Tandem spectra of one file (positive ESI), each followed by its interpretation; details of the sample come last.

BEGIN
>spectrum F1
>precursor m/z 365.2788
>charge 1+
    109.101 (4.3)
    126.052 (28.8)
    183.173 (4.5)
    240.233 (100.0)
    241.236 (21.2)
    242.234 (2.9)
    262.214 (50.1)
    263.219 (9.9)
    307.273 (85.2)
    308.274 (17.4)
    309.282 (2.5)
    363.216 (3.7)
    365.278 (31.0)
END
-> [M+Na]+ of C19H38N2O3: Lauramidopropyl betaine, CCCCCCCCCCCC(=O)NCCC[N+](C)(C)CC(=O)[O-], or an isomer much like it. RT 5.1 min.
Ranked candidates for C19H38N2O3 [M+Na]+: Lauramidopropyl betaine, CCCCCCCCCCCC(=O)NCCC[N+](C)(C)CC(=O)[O-] (0.97); other (0.03)
Peak formulas, by exact mass: 109.101: C8H13+; 126.052: C4H9NNaO2+; 183.173: C12H23O+; 240.233: C15H30NO+; 365.278: C19H38N2NaO3+ (precursor)

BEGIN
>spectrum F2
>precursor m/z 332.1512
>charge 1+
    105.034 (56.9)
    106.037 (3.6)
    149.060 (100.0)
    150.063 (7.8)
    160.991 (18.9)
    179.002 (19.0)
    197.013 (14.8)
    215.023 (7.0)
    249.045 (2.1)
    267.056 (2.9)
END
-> Best structure, with high confidence: Diethylene glycol dibenzoate, O=C(OCCOCCOC(=O)c1ccccc1)c1ccccc1 (C18H18O5, [M+NH4]+). RT 6.0 min.
Ranked candidates for C18H18O5 [M+NH4]+: Diethylene glycol dibenzoate, O=C(OCCOCCOC(=O)c1ccccc1)c1ccccc1 (0.93); other (0.07)
Peak formulas, by exact mass: 105.034: C7H5O+ benzoyl; 149.060: C9H9O2+ (piece *CCOC(=O)c1ccccc1)

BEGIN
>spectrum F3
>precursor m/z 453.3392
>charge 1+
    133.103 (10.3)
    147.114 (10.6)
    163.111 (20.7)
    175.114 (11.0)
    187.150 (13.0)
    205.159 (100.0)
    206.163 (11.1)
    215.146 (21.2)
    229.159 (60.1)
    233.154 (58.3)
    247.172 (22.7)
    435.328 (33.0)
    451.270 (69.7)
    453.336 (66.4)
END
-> The ion is C30H45O3+. RT 7.8 min.
Peak formulas, by exact mass: 133.103: C10H13+; 163.111: C11H15O+; 175.114: C12H15O+; 187.150: C14H19+; 205.159: C14H21O+; 229.159: C16H21O+; 233.154: C15H21O2+; 247.172: C16H23O2+; 435.328: C30H43O2+ loss of H2O; 453.336: C30H45O3+ (precursor)

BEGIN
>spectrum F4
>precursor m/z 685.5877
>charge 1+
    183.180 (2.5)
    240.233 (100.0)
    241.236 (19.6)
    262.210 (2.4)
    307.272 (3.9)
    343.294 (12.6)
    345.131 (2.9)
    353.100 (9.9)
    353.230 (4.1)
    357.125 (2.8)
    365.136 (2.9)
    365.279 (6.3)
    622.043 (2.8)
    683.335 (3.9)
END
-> The ion is C38H77N4O6+. RT 5.1 min.
Ranked candidates for C19H38N2O3 [2M+H]+: Lauramidopropyl betaine, CCCCCCCCCCCC(=O)NCCC[N+](C)(C)CC(=O)[O-] (0.30); other (0.70)
Peak formulas, by exact mass: 240.233: C15H30NO+; 343.294: C19H39N2O3+

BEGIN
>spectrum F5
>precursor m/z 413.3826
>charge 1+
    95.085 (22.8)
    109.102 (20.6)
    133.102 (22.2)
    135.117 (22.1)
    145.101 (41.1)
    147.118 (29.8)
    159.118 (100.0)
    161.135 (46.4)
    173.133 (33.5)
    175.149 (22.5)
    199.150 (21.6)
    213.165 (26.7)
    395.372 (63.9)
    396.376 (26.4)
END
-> The ion is C29H49O+. RT 9.2 min.
Peak formulas, by exact mass: 95.085: C7H11+; 109.102: C8H13+; 133.102: C10H13+; 135.117: C10H15+; 145.101: C11H13+; 147.118: C11H15+; 159.118: C12H15+; 173.133: C13H17+; 175.149: C13H19+; 199.150: C15H19+; 213.165: C16H21+; 395.372: C29H47+ loss of H2O

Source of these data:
Species: Homo sapiens
Mass spectrometer: maXis
Sample metadata: treatment: after probiotic supplement; material: rectal swab; clinical group: pregnant; method: C18 RP-UHPLC, positive, Bruker maXis Impact
Data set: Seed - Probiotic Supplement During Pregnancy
Tags: vaginal swabs, rectal swabs, urine, probiotic, pregnant
Accession: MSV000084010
